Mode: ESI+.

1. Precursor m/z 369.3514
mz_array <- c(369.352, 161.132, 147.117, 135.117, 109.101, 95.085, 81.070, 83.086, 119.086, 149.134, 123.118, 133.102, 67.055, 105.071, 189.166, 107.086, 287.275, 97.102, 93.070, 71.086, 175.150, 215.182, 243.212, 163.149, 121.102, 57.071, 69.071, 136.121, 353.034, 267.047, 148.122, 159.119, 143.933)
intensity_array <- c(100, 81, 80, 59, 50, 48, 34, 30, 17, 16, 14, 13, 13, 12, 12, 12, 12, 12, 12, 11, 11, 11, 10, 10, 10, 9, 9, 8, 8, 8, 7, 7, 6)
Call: Ion formula C27H45+; adduct and structure open. Class: Steroids and steroid derivatives. Confidence 1.00. Retention 54 s.
Peaks:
369.352 C27H45+ (precursor)
287.275 C21H35+ loss of C6H10
243.212 C18H27+
163.149 C12H19+
161.132 C12H17+
147.117 C11H15+
135.117 C10H15+
133.102 C10H13+
121.102 C9H13+
119.086 C9H11+
109.101 C8H13+
107.086 C8H11+
105.071 C8H9+
97.102 C7H13+
95.085 C7H11+
93.070 C7H9+
83.086 C6H11+
81.070 C6H9+
71.086 C5H11+
69.071 C5H9+
67.055 C5H7+
57.071 C4H9+

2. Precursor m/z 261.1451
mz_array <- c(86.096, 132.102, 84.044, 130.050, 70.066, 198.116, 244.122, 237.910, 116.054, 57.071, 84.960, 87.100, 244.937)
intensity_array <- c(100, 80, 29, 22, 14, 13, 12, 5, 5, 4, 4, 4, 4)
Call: [M+H]+ of gamma-Glutamylleucine (C11H20N2O5); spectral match. CC(C)CC(NC(=O)CCC(N)C(=O)O)C(=O)O Isomers are not excluded. (Organic acids and derivatives / Carboxylic acids and derivatives). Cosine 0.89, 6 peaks. Retention 60 s.
Peaks:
132.102 C6H14NO2+
130.050 C5H8NO3+
86.096 C5H12N+
84.044 C4H6NO+

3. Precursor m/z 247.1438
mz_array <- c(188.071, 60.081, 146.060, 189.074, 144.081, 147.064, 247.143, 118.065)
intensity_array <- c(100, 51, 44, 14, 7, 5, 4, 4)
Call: C14H18N2O2, seen as [M+H]+. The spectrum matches Hypaphorine, C(Cc1c[nH]c2ccccc12)(C(=O)[O-])[N+](C)(C)C (MSI level 2). (Organic acids and derivatives > Carboxylic acids and derivatives). Retention 62 s.
Peaks:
247.143 C14H19N2O2+ (precursor)
188.071 C11H10NO2+ loss of C3H9N
146.060 C9H8NO+
144.081 C10H10N+
118.065 C8H8N+ (*c1c[nH]c2ccccc12)
60.081 C3H10N+ protonated trimethylamine

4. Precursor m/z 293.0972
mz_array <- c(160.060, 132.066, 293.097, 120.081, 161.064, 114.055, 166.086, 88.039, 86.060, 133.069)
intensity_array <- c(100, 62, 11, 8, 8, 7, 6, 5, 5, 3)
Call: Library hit: EDTA; C10H16N2O8; [M+H]+; O=C(O)CN(CCN(CC(=O)O)CC(=O)O)CC(=O)O. Stereochemistry is not determined. (Carboxylic acids and derivatives). Retention 73 s.
Peaks:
293.097 C10H17N2O8+ (precursor)
160.060 C6H10NO4+ (*CCN(CC(=O)O)CC(=O)O)
132.066 C5H10NO3+
114.055 C5H8NO2+
88.039 C3H6NO2+
86.060 C4H8NO+

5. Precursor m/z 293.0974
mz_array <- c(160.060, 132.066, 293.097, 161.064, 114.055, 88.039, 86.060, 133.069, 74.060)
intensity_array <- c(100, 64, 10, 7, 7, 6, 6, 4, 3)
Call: Neutral formula C10H16N2O8 ([M+H]+); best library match EDTA, SMILES O=C(O)CN(CCN(CC(=O)O)CC(=O)O)CC(=O)O. Compound class: Organic acids and derivatives / Carboxylic acids and derivatives. Retention 83 s.
Peaks:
293.097 C10H17N2O8+ (precursor)
160.060 C6H10NO4+ (*CCN(CC(=O)O)CC(=O)O)
132.066 C5H10NO3+
114.055 C5H8NO2+
88.039 C3H6NO2+
86.060 C4H8NO+
74.060 C3H8NO+

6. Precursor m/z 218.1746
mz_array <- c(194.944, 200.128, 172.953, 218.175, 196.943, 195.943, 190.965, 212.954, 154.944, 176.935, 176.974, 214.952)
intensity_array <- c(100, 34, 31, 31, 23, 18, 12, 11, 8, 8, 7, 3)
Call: Unknown. Retention 93 s.

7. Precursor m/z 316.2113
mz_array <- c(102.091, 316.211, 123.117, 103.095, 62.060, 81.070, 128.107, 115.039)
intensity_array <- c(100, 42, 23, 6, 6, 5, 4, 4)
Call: C16H30NO5+; most likely C16H29NO5 as [M+H]+. No structure assigned. Class: Fatty Acyls. Confidence 0.92. Retention 98 s.
Structure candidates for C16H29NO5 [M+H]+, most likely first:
COC(=O)CCC(=O)OCCN1C(C)(C)CC(O)CC1(C)C, p=11%
CC1(C)CC(OC(=O)CCCC(=O)O)CC(C)(C)N1CCO (in silico), p=3%
COC(=O)CCC(=O)OC1CC(C)(C)N(CCO)C(C)(C)C1 (in silico), p=3%
something else, p=83%
Peaks:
316.211 C16H30NO5+ (precursor)
128.107 C7H14NO+
123.117 C9H15+
115.039 C5H7O3+
102.091 C5H12NO+
81.070 C6H9+
62.060 C2H8NO+

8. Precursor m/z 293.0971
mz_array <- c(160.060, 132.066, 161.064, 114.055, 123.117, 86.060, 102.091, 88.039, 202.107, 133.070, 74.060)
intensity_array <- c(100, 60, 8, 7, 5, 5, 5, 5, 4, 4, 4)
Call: [M+H]+ of EDTA (C10H16N2O8); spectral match. O=C(O)CN(CCN(CC(=O)O)CC(=O)O)CC(=O)O. (Carboxylic acids and derivatives). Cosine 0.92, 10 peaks. Retention 137 s.
Peaks:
160.060 C6H10NO4+ (*CCN(CC(=O)O)CC(=O)O)
132.066 C5H10NO3+
114.055 C5H8NO2+
88.039 C3H6NO2+
86.060 C4H8NO+
74.060 C3H8NO+

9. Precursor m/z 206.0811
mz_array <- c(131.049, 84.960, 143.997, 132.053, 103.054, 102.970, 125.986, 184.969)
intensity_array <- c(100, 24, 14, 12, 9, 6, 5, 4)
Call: Ion formula C11H12NO3+; adduct and structure open. Confidence 0.97. Retention 148 s.
Peaks:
131.049 C9H7O+ loss of C2H5NO2
103.054 C8H7+

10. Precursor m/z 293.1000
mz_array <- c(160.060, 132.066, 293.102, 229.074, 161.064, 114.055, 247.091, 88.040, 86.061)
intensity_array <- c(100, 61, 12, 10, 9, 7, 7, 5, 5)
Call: Putatively EDTA (C10H16N2O8, [M+H]+): O=C(O)CN(CCN(CC(=O)O)CC(=O)O)CC(=O)O Isomers are not excluded. (Organic acids and derivatives > Carboxylic acids and derivatives). Retention 170 s.
Peaks:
247.091 C9H15N2O6+ loss of CH2O2
160.060 C6H10NO4+ (*CCN(CC(=O)O)CC(=O)O)
132.066 C5H10NO3+
114.055 C5H8NO2+
88.040 C3H6NO2+
86.061 C4H8NO+

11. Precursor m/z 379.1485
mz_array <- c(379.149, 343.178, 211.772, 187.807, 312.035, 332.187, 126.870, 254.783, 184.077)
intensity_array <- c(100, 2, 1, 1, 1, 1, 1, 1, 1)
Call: No annotation. Retention 171 s.

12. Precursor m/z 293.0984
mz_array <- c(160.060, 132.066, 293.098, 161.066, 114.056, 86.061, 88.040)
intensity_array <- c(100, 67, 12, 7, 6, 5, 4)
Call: [M+H]+ of EDTA (C10H16N2O8); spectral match. O=C(O)CN(CCN(CC(=O)O)CC(=O)O)CC(=O)O Isomers are not excluded. (Organic acids and derivatives / Carboxylic acids and derivatives). Retention 180 s.
Peaks:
293.098 C10H17N2O8+ (precursor)
160.060 C6H10NO4+ (*CCN(CC(=O)O)CC(=O)O)
132.066 C5H10NO3+
88.040 C3H6NO2+
86.061 C4H8NO+

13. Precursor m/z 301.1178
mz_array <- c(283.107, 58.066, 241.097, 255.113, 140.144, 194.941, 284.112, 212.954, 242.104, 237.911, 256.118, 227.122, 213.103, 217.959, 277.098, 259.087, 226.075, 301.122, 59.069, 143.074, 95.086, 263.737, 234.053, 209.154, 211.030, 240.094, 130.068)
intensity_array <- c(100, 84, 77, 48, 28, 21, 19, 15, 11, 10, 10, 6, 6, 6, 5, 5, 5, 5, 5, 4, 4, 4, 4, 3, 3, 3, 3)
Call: C16H17N2O4+; most likely C16H16N2O4 as [M+H]+. No structure assigned. Confidence 0.94. Retention 182 s.
Peaks:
283.107 C16H15N2O3+ loss of H2O
255.113 C15H15N2O2+ loss of CH2O2
242.104 C14H14N2O2+•
241.097 C14H13N2O2+ loss of C2H4O2
213.103 C13H13N2O+ loss of C3H4O3
95.086 C7H11+
58.066 C3H8N+

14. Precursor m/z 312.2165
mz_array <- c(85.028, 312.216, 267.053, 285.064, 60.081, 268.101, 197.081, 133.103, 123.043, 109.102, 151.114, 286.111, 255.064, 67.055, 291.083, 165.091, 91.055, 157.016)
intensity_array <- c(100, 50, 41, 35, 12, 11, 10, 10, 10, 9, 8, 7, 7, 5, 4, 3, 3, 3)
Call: acylcarnitine; CAR 10:2; C17H29NO4; [M+H]+. The chain is known only by its carbons and double bonds. Retention 193 s.
Peaks:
312.216 C17H30NO4+ (precursor)
197.081 C10H13O4+
123.043 C7H7O2+
85.028 C4H5O2+
67.055 C5H7+
60.081 C3H10N+

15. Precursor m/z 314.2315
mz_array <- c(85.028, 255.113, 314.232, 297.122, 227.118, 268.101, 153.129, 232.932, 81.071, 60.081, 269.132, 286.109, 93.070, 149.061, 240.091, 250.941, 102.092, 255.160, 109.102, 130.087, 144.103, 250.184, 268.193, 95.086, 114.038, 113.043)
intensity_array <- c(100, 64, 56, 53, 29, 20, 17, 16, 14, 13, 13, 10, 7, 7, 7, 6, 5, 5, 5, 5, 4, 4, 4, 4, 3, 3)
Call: acylcarnitine; CAR 10:1; C17H31NO4; [M+H]+. The chain is known only by its carbons and double bonds. Retention 200 s.
Peaks:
314.232 C17H32NO4+ (precursor)
255.160 C14H23O4+ loss of C3H9N
130.087 C6H12NO2+
102.092 C5H12NO+
93.070 C7H9+
85.028 C4H5O2+
81.071 C6H9+
60.081 C3H10N+

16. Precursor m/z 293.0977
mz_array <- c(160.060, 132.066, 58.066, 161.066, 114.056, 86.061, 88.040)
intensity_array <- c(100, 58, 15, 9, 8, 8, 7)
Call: [M+H]+, C10H16N2O8, O=C(O)CN(CCN(CC(=O)O)CC(=O)O)CC(=O)O, EDTA [level 2] No standard was run, so an isomer is possible. Compound class: Organic acids and derivatives / Carboxylic acids and derivatives. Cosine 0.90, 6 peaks. Retention 202 s.
Peaks:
160.060 C6H10NO4+ (*CCN(CC(=O)O)CC(=O)O)
132.066 C5H10NO3+
88.040 C3H6NO2+
86.061 C4H8NO+

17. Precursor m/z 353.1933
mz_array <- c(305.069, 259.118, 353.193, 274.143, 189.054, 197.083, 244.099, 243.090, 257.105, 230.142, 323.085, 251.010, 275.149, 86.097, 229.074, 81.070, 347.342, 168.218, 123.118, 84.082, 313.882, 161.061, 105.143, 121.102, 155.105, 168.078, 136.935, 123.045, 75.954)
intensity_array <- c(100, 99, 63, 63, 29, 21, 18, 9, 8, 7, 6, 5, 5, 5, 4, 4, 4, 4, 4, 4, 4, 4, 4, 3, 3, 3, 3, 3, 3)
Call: No annotation. Retention 204 s.

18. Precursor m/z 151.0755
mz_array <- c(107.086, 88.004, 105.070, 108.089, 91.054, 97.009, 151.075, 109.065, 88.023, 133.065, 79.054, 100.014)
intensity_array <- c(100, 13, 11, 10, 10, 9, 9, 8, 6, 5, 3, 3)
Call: C9H11O2+; most likely C9H10O2 as [M+H]+. No structure assigned. Class: Benzene and substituted derivatives. Confidence 0.99. Retention 209 s.
Structure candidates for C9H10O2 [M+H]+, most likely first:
3,4-Dimethylbenzoic acid, Cc1ccc(C(=O)O)cc1C, p=21%
2,3-dimethylbenzoic acid, Cc1cccc(C(=O)O)c1C, p=8%
3,5-dimethylbenzoic acid, Cc1cc(C)cc(C(=O)O)c1, p=8%
2,4-dimethylbenzoic acid, Cc1ccc(C(=O)O)c(C)c1, p=5%
something else, p=58%
Peaks:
151.075 C9H11O2+ (precursor)
133.065 C9H9O+ loss of H2O
109.065 C7H9O+ loss of C2H2O
107.086 C8H11+ loss of CO2
105.070 C8H9+ loss of CH2O2
91.054 C7H7+ loss of C2H4O2

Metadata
Organism: Homo sapiens
Mass spectrometer: Q Exactive
Preparation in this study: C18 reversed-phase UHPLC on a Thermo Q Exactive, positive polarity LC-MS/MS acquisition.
Method: C18 RP-UHPLC, positive mode, Q Exactive
Material: blood plasma
Study: ONR HumanStudy
Keywords: Sleep
